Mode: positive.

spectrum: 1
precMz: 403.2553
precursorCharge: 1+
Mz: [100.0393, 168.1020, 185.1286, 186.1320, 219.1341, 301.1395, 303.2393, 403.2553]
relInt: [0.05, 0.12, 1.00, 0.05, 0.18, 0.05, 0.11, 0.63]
label: ["C4H6NO2+", "C9H14NO2+", "C9H17N2O2+", null, "C9H19N2O4+ (loss of C9H16N2O2)", "C13H21N2O6+ (loss of C5H14N2)", "C14H31N4O3+ (loss of C4H4O3)", "C18H35N4O6+ precursor"]
Assignment: Likely formula C18H34N4O6 ([M+H]+, ion C18H35N4O6+). Likely class: Fatty Acyls. Confidence 0.90. tR 1.2 min.
Candidates for C18H34N4O6 [M+H]+, with the chance of each: 0.13 NCCCCCNC(=O)CCC(=O)N(O)CCCCCNC(=O)CCC(=O)O (in silico); 0.06 NCCCCCN(O)C(=O)CCC(=O)NCCCCCN(O)C(=O)CCC=O; 0.81 none of these

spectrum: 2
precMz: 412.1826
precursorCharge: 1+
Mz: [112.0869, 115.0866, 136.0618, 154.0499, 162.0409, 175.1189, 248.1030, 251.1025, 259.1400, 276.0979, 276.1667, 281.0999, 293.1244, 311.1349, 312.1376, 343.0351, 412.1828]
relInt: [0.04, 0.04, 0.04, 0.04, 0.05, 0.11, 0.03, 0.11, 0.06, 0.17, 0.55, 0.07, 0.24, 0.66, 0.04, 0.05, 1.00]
label: ["C5H10N3+", "C5H11N2O+", "C5H6N5+", "C7H8NO3+", "C6H4N5O+", "C6H15N4O2+", "C12H14N3O3+ (loss of C5H12N2O4)", "C12H15N2O4+ (loss of C5H11N3O3)", "C10H19N4O4+ (loss of C7H7NO3)", "C13H14N3O4+ (loss of C4H12N2O3)", "C10H22N5O4+ (loss of C7H4O3)", "C12H15N3O5+•", "C13H17N4O4+ (loss of C4H9NO3)", "C13H19N4O5+ (loss of C4H7NO2)", null, null, "C17H26N5O7+ precursor"]
Assignment: Likely formula C17H25N5O7 ([M+H]+, ion C17H26N5O7+). Confidence 0.99. tR 1.4 min.
Candidates for C17H25N5O7 [M+H]+, with the chance of each: 0.47 Benarthin, CC(O)C(NC(=O)C(CCCNC(=N)N)NC(=O)c1cccc(O)c1O)C(=O)O; 0.53 none of these

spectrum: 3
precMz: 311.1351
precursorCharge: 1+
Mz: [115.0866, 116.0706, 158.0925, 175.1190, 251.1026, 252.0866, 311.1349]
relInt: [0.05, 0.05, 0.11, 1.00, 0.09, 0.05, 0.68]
label: ["C5H11N2O+ (loss of C8H8N2O4)", "C5H10NO2+ (loss of C8H9N3O3)", "C6H12N3O2+ (loss of C7H7NO3)", "C6H15N4O2+ (loss of C7H4O3)", "C12H15N2O4+ (loss of CH4N2O)", "C12H14NO5+ (loss of CH5N3)", "C13H19N4O5+ precursor"]
Assignment: Likely formula C13H18N4O5 ([M+H]+, ion C13H19N4O5+). Confidence 1.00. tR 0.8 min.

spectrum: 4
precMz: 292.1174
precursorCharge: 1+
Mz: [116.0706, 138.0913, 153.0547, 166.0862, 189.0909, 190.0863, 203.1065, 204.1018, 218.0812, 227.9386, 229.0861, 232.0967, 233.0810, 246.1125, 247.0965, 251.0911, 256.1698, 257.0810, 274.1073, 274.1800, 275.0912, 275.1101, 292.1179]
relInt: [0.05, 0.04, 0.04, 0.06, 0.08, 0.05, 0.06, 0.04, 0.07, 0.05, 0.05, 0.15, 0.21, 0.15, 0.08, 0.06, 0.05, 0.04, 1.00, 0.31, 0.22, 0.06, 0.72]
label: ["C5H10NO2+ (loss of C10H8O3)", "C8H12NO+ (loss of C7H6O4)", "C8H9O3+ (loss of C7H9NO2)", "C9H12NO2+ (loss of C6H6O3)", "C12H13O2+ (loss of C3H5NO3)", "C11H12NO2+ (loss of C4H6O3)", "C13H15O2+ (loss of C2H3NO3)", "C12H14NO2+ (loss of C3H4O3)", "C12H12NO3+ (loss of C3H6O2)", null, "C14H13O3+ (loss of CH5NO2)", "C13H14NO3+ (loss of C2H4O2)", "C13H13O4+ (loss of C2H5NO)", "C14H16NO3+ (loss of CH2O2)", "C14H15O4+ (loss of CH3NO)", "C13H15O5+ (loss of C2H3N)", null, "C15H13O4+ (loss of H2O + NH3)", "C15H16NO4+ (loss of H2O)", null, "C15H15O5+ (loss of NH3)", null, "C15H18NO5+ precursor"]
Assignment: The ion is C15H18NO5+. Confidence 0.99. tR 2.0 min.

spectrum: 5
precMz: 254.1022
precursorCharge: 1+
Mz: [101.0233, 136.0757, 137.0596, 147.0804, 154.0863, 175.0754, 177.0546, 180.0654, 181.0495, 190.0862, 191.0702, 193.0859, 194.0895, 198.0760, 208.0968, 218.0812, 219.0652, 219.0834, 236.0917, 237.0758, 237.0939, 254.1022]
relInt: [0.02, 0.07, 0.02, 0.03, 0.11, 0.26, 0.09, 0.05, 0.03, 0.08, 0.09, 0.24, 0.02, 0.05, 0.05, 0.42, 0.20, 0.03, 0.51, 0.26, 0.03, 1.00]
label: ["C4H5O3+ (loss of C8H11NO2)", "C8H10NO+ (loss of C4H6O4)", "C8H9O2+ (loss of C4H7NO3)", "C10H11O+ (loss of C2H5NO4)", "C8H12NO2+ (loss of C4H4O3)", "C11H11O2+ (loss of CH5NO3)", "C10H9O3+ (loss of C2H7NO2)", "C9H10NO3+ (loss of C3H6O2)", "C9H9O4+ (loss of C3H7NO)", "C11H12NO2+ (loss of CH2O2 + H2O)", "C11H11O3+ (loss of CH5NO2)", "C11H13O3+ (loss of CH3NO2)", null, "C9H12NO4+ (loss of C3H4O)", "C11H14NO3+ (loss of CH2O2)", "C12H12NO3+ (loss of 2 H2O)", "C12H11O4+ (loss of H2O + NH3)", null, "C12H14NO4+ (loss of H2O)", "C12H13O5+ (loss of NH3)", null, "C12H16NO5+ precursor"]
Assignment: The ion is C12H16NO5+. Confidence 1.00. tR 1.4 min.

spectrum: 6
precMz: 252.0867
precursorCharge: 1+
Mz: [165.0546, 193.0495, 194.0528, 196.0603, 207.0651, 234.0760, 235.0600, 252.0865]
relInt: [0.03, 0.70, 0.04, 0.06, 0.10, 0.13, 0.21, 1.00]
label: ["C9H9O3+ (loss of C3H5NO2)", "C10H9O4+ (loss of C2H5NO)", null, "C9H10NO4+ (loss of C3H4O)", "C11H11O4+ (loss of CH3NO)", "C12H12NO4+ (loss of H2O)", "C12H11O5+ (loss of NH3)", "C12H14NO5+ precursor"]
Assignment: The ion is C12H14NO5+. Confidence 0.99. tR 1.7 min.

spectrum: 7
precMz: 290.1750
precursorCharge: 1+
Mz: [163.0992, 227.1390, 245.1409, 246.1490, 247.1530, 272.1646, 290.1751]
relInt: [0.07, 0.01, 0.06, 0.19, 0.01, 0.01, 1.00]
label: ["C10H13NO+•", null, "C15H19NO2+•", "C15H20NO2+ (loss of C2H4O)", null, "C17H22NO2+ (loss of H2O)", "C17H24NO3+ precursor"]
Assignment: Ion formula probably C17H24NO3+. Confidence 0.89. tR 0.9 min.

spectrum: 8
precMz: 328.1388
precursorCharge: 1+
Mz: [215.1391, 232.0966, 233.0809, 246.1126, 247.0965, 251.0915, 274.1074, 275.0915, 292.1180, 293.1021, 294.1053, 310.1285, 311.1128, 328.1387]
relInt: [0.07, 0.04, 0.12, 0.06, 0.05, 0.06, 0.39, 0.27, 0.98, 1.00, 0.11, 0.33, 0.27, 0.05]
label: [null, "C13H14NO3+ (loss of C2H8O4)", "C13H13O4+ (loss of C2H9NO3)", "C14H16NO3+ (loss of CH6O4)", "C14H15O4+ (loss of CH7NO3)", "C13H15O5+ (loss of C2H7NO2)", "C15H16NO4+ (loss of 3 H2O)", "C15H15O5+ (loss of 2 H2O + NH3)", "C15H18NO5+ (loss of 2 H2O)", "C15H17O6+ (loss of H2O + NH3)", null, "C15H20NO6+ (loss of H2O)", "C15H19O7+ (loss of NH3)", "C15H22NO7+ precursor"]
Assignment: The ion is C15H22NO7+. Confidence 1.00. tR 2.0 min.

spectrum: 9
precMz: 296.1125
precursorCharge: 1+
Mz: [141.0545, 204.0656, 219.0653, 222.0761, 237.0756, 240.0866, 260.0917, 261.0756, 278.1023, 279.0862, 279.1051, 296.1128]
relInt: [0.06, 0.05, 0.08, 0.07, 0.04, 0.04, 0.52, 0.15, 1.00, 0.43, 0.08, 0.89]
label: ["C7H9O3+ (loss of C7H9NO3)", "C11H10NO3+ (loss of C3H8O3)", "C12H11O4+ (loss of C2H7NO2)", "C11H12NO4+ (loss of C3H6O2)", "C12H13O5+ (loss of C2H5NO)", "C11H14NO5+ (loss of C3H4O)", "C14H14NO4+ (loss of 2 H2O)", "C14H13O5+ (loss of H2O + NH3)", "C14H16NO5+ (loss of H2O)", "C14H15O6+ (loss of NH3)", null, "C14H18NO6+ precursor"]
Assignment: Likely formula C14H17NO6 ([M+H]+, ion C14H18NO6+). Confidence 0.95. tR 1.8 min.

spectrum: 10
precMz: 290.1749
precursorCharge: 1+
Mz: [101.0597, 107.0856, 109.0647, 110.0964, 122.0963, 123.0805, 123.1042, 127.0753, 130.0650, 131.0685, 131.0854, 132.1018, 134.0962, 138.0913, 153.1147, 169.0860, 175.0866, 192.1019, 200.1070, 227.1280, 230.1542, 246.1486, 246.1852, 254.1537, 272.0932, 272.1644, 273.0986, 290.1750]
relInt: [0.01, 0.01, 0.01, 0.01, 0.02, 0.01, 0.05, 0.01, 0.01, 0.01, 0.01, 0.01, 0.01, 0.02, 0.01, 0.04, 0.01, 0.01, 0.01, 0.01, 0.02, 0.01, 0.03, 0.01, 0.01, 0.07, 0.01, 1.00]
label: ["C5H9O2+ (loss of C12H15NO)", "C8H11+ (loss of C9H13NO3)", "C7H9O+ (loss of C10H15NO2)", "C7H12N+ (loss of C10H12O3)", "C8H12N+ (loss of C9H12O3)", "C8H11O+ (loss of C9H13NO2)", null, "C7H11O2+ (loss of C10H13NO)", "C9H8N+ (loss of C8H16O3)", null, "C10H11+ (loss of C7H13NO3)", "C6H14NO2+ (loss of C11H10O)", "C9H12N+ (loss of C8H12O3)", "C8H12NO+ (loss of C9H12O2)", null, "C9H13O3+ (loss of C8H11N)", null, "C11H14NO2+ (loss of C6H10O)", "C13H14NO+ (loss of C4H10O2)", null, "C15H20NO+ (loss of C2H4O2)", "C15H20NO2+ (loss of C2H4O)", "C16H24NO+ (loss of CO2)", "C17H20NO+ (loss of 2 H2O)", null, "C17H22NO2+ (loss of H2O)", null, "C17H24NO3+ precursor"]
Assignment: The ion is C17H24NO3+. Confidence 0.97. tR 2.0 min.

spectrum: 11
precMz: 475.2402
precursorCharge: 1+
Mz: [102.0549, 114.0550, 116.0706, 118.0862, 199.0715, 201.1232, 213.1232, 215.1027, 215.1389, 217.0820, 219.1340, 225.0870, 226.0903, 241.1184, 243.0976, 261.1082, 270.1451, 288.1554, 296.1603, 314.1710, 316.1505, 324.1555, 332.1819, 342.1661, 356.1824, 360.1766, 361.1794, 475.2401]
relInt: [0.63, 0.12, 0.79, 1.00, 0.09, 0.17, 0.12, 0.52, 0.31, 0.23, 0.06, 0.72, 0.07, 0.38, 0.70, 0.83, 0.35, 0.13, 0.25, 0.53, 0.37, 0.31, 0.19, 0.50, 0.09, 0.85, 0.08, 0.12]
label: ["C4H8NO2+", "C5H8NO2+", "C5H10NO2+", "C5H12NO2+", "C8H11N2O4+", "C9H17N2O3+", "C10H17N2O3+", "C9H15N2O4+", "C10H19N2O3+", "C8H13N2O5+", "C9H19N2O4+", "C10H13N2O4+", null, "C11H17N2O4+", "C10H15N2O5+", "C10H17N2O6+", "C12H20N3O4+", "C12H22N3O5+ (loss of C8H13NO4)", "C14H22N3O4+ (loss of C6H13NO5)", "C14H24N3O5+ (loss of C6H11NO4)", "C13H22N3O6+ (loss of C7H13NO3)", "C15H22N3O5+ (loss of C5H13NO4)", "C14H26N3O6+ (loss of C6H9NO3)", "C15H24N3O6+ (loss of C5H11NO3)", "C16H26N3O6+ (loss of C4H9NO3)", "C15H26N3O7+ (loss of C5H9NO2)", null, "C20H35N4O9+ precursor"]
Assignment: Likely formula C20H34N4O9 ([M+H]+, ion C20H35N4O9+). Confidence 0.94. tR 1.4 min.

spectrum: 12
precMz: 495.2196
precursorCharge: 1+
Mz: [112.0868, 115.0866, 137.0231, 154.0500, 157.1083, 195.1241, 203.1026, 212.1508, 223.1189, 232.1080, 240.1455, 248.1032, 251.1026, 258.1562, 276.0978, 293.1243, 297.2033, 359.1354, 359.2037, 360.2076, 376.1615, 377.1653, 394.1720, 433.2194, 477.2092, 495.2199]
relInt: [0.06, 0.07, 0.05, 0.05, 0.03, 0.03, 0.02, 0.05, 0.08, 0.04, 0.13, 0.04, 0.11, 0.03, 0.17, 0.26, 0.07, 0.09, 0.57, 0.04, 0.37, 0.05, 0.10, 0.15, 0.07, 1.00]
label: ["C5H10N3+", "C5H11N2O+", "C7H5O3+", "C7H8NO3+", "C6H13N4O+", "C9H15N4O+", "C8H15N2O4+", "C9H18N5O+", "C10H15N4O2+", "C12H14N3O2+", null, "C12H14N3O3+", null, "C10H20N5O3+", "C13H14N3O4+", null, null, "C17H19N4O5+ (loss of C4H12N2O3)", "C14H27N6O5+ (loss of C7H4O3)", null, "C17H22N5O5+ (loss of C4H9NO3)", null, "C17H24N5O6+ (loss of C4H7NO2)", "C20H29N6O5+ (loss of CH2O3)", "C21H29N6O7+ (loss of H2O)", "C21H31N6O8+ precursor"]
Assignment: Likely formula C21H30N6O8 ([M+H]+, ion C21H31N6O8+). Likely class: Carboxylic acids and derivatives. Confidence 1.00. tR 1.4 min.

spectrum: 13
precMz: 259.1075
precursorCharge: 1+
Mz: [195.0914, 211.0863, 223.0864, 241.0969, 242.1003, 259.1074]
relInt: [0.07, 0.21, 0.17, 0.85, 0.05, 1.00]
label: ["C13H11N2+ (loss of CH2O2 + H2O)", "C13H11N2O+ (loss of CH4O2)", "C14H11N2O+ (loss of 2 H2O)", "C14H13N2O2+ (loss of H2O)", null, "C14H15N2O3+ precursor"]
Assignment: Likely formula C14H14N2O3 ([M+H]+, ion C14H15N2O3+). Confidence 1.00. tR 1.9 min.
Candidates for C14H14N2O3 [M+H]+, with the chance of each: 0.30 Pyridindolol, OCc1cc2c([nH]c3ccccc32)c(C(O)CO)n1; 0.08 OCC(O)C(O)c1nccc2c1[nH]c1ccccc12 (in silico); 0.62 none of these

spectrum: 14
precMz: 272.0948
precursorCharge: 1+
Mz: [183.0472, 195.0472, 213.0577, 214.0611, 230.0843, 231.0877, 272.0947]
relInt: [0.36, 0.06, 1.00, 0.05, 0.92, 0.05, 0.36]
label: ["C9H11O2S+ (loss of C3H7NO2)", "C10H11O2S+ (loss of C2H7NO2)", "C10H13O3S+ (loss of C2H5NO)", null, "C10H16NO3S+ (loss of C2H2O)", null, "C12H18NO4S+ precursor"]
Assignment: The ion is C12H18NO4S+. Confidence 0.99. tR 1.9 min.

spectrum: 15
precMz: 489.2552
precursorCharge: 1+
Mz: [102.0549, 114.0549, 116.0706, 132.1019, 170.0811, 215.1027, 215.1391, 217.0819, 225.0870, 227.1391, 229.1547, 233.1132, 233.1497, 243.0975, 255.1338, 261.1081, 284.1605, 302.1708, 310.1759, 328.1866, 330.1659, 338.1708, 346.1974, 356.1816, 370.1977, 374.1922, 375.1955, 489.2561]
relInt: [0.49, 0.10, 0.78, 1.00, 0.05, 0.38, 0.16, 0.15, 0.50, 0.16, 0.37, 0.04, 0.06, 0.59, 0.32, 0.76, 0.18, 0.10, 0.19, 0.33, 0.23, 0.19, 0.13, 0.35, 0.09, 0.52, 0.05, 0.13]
label: ["C4H8NO2+", "C5H8NO2+", "C5H10NO2+", "C6H14NO2+", "C8H12NO3+", "C9H15N2O4+", "C10H19N2O3+", "C8H13N2O5+", "C10H13N2O4+", "C11H19N2O3+", "C11H21N2O3+", "C9H17N2O5+", "C10H21N2O4+", "C10H15N2O5+", "C12H19N2O4+", "C10H17N2O6+", "C13H22N3O4+", "C13H24N3O5+ (loss of C8H13NO4)", "C15H24N3O4+ (loss of C6H13NO5)", "C15H26N3O5+ (loss of C6H11NO4)", "C14H24N3O6+ (loss of C7H13NO3)", "C16H24N3O5+ (loss of C5H13NO4)", "C15H28N3O6+ (loss of C6H9NO3)", "C16H26N3O6+ (loss of C5H11NO3)", "C17H28N3O6+ (loss of C4H9NO3)", "C16H28N3O7+ (loss of C5H9NO2)", null, "C21H37N4O9+ precursor"]
Assignment: Likely formula C21H36N4O9 ([M+H]+, ion C21H37N4O9+). Confidence 0.97. tR 2.1 min.

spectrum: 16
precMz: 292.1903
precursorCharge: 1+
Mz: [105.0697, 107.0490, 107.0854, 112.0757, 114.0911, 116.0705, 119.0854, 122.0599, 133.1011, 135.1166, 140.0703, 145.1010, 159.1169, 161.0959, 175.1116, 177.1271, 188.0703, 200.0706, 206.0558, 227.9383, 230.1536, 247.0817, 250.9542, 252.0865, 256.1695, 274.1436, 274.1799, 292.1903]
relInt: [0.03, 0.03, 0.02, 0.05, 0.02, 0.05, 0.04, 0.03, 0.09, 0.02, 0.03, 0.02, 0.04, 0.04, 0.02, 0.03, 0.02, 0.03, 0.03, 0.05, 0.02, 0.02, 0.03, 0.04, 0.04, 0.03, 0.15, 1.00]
label: ["C8H9+ (loss of C9H17NO3)", "C7H7O+ (loss of C10H19NO2)", "C8H11+ (loss of C9H15NO3)", "C6H10NO+ (loss of C11H16O2)", "C6H12NO+ (loss of C11H14O2)", "C5H10NO2+ (loss of C12H16O)", "C9H11+ (loss of C8H15NO3)", "C7H8NO+ (loss of C10H18O2)", "C10H13+ (loss of C7H13NO3)", "C10H15+ (loss of C7H11NO3)", "C7H10NO2+ (loss of C10H16O)", "C11H13+ (loss of C6H13NO3)", "C12H15+ (loss of C5H11NO3)", "C11H13O+ (loss of C6H13NO2)", "C12H15O+ (loss of C5H11NO2)", "C12H17O+ (loss of C5H9NO2)", null, null, null, null, "C15H20NO+ (loss of C2H6O2)", null, null, null, "C17H22NO+ (loss of 2 H2O)", null, "C17H24NO2+ (loss of H2O)", "C17H26NO3+ precursor"]
Assignment: Likely formula C17H25NO3 ([M+H]+, ion C17H26NO3+). Confidence 0.80. tR 1.7 min.

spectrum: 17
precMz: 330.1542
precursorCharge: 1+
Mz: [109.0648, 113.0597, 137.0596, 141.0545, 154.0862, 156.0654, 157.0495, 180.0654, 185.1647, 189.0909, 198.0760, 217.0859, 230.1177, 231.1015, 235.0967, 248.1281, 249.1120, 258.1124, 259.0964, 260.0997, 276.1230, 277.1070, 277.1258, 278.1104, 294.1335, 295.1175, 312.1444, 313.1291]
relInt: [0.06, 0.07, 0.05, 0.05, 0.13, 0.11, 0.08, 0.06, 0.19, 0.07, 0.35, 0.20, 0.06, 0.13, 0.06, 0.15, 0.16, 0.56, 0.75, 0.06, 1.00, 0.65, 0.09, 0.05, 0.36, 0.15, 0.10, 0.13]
label: ["C7H9O+", "C6H9O2+", "C8H9O2+ (loss of C7H15NO5)", "C7H9O3+ (loss of C8H15NO4)", "C8H12NO2+ (loss of C7H12O5)", "C7H10NO3+ (loss of C8H14O4)", "C7H9O4+ (loss of C8H15NO3)", "C9H10NO3+ (loss of C6H14O4)", null, "C12H13O2+ (loss of C3H11NO5)", "C9H12NO4+ (loss of C6H12O3)", "C13H13O3+ (loss of C2H11NO4)", "C14H16NO2+ (loss of CH8O5)", "C14H15O3+ (loss of CH9NO4)", "C13H15O4+ (loss of C2H9NO3)", "C14H18NO3+ (loss of CH6O4)", "C14H17O4+ (loss of CH7NO3)", "C15H16NO3+ (loss of H8O4)", "C15H15O4+ (loss of H9NO3)", null, "C15H18NO4+ (loss of 3 H2O)", "C15H17O5+ (loss of 2 H2O + NH3)", null, null, "C15H20NO5+ (loss of 2 H2O)", "C15H19O6+ (loss of H2O + NH3)", "C15H22NO6+ (loss of H2O)", "C15H21O7+ (loss of NH3)"]
Assignment: The ion is C15H24NO7+. Confidence 1.00. tR 2.0 min.

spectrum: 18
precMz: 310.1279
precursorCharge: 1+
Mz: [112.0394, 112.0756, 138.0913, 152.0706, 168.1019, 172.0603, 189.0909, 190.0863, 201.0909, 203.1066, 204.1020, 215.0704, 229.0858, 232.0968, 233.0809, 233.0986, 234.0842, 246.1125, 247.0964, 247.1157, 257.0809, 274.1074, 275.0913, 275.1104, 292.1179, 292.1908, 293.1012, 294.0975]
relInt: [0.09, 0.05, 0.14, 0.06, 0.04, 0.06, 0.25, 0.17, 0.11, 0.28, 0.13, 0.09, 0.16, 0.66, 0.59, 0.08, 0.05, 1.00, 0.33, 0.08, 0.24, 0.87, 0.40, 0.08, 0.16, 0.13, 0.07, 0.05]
label: ["C5H6NO2+ (loss of C10H14O4)", "C6H10NO+ (loss of C9H10O5)", "C8H12NO+ (loss of C7H8O5)", "C8H10NO2+ (loss of C7H10O4)", "C9H14NO2+ (loss of C6H6O4)", "C7H10NO4+ (loss of C8H10O2)", "C12H13O2+ (loss of C3H7NO4)", "C11H12NO2+ (loss of C4H8O4)", "C13H13O2+ (loss of C2H7NO4)", "C13H15O2+ (loss of C2H5NO4)", "C12H14NO2+ (loss of C3H6O4)", "C13H11O3+ (loss of C2H9NO3)", "C14H13O3+ (loss of CH7NO3)", "C13H14NO3+ (loss of C2H6O3)", "C13H13O4+ (loss of C2H7NO2)", null, null, "C14H16NO3+ (loss of CH2O2 + H2O)", "C14H15O4+ (loss of CH5NO2)", null, "C15H13O4+ (loss of 2 H2O + NH3)", "C15H16NO4+ (loss of 2 H2O)", "C15H15O5+ (loss of H2O + NH3)", null, "C15H18NO5+ (loss of H2O)", null, "C15H17O6+ (loss of NH3)", "C14H16NO6+ (loss of CH4)"]
Assignment: The ion is C15H20NO6+. Confidence 1.00. tR 1.8 min.

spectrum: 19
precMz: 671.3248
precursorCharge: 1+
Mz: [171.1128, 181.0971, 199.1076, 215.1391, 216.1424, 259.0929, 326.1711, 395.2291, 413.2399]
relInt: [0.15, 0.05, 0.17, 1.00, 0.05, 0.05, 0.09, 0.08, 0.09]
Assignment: Unknown. tR 1.8 min.

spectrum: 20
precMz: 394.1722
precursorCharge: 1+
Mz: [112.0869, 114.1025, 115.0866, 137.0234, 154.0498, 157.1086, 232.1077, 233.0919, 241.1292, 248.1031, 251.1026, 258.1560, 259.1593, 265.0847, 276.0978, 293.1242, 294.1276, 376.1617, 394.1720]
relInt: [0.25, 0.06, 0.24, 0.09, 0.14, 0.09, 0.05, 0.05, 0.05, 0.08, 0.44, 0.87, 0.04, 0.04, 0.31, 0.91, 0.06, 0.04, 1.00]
label: ["C5H10N3+", "C5H12N3+", "C5H11N2O+", "C7H5O3+", "C7H8NO3+", "C6H13N4O+", "C12H14N3O2+ (loss of C5H10N2O4)", "C12H13N2O3+ (loss of C5H11N3O3)", "C10H17N4O3+ (loss of C7H7NO3)", "C12H14N3O3+ (loss of C5H10N2O3)", "C12H15N2O4+ (loss of C5H9N3O2)", "C10H20N5O3+ (loss of C7H4O3)", null, null, "C13H14N3O4+ (loss of C4H10N2O2)", "C13H17N4O4+ (loss of C4H7NO2)", null, "C17H22N5O5+ (loss of H2O)", "C17H24N5O6+ precursor"]
Assignment: Likely formula C17H23N5O6 ([M+H]+, ion C17H24N5O6+). Likely class: Carboxylic acids and derivatives. Confidence 0.96. tR 1.7 min.

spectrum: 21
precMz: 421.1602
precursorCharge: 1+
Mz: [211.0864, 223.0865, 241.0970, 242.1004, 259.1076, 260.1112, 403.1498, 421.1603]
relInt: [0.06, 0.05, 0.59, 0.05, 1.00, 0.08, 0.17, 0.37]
label: ["C13H11N2O+", "C14H11N2O+ (loss of C6H14O7)", "C14H13N2O2+ (loss of C6H12O6)", null, "C14H15N2O3+ (loss of C6H10O5)", null, "C20H23N2O7+ (loss of H2O)", "C20H25N2O8+ precursor"]
Assignment: Likely formula C20H24N2O8 ([M+H]+, ion C20H25N2O8+). Confidence 0.99. tR 1.7 min.

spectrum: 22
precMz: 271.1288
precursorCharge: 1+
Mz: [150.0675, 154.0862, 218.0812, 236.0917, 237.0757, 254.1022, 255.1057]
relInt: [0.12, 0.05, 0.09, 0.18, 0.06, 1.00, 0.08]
label: ["C9H10O2+•", "C8H12NO2+ (loss of C4H7NO3)", "C12H12NO3+ (loss of 2 H2O + NH3)", "C12H14NO4+ (loss of H2O + NH3)", null, "C12H16NO5+ (loss of NH3)", null]
Assignment: Ion formula probably C12H19N2O5+. Confidence 0.86. tR 1.4 min.

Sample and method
Organism or sample type: Streptomyces sp.
Acquired on: Q Exactive
Material: culture extract
Extract: methanol
Time: 14 days
Medium: ISP-2 agar
Method: C18 reversed phase, positive mode DDA, Q Exactive
Project: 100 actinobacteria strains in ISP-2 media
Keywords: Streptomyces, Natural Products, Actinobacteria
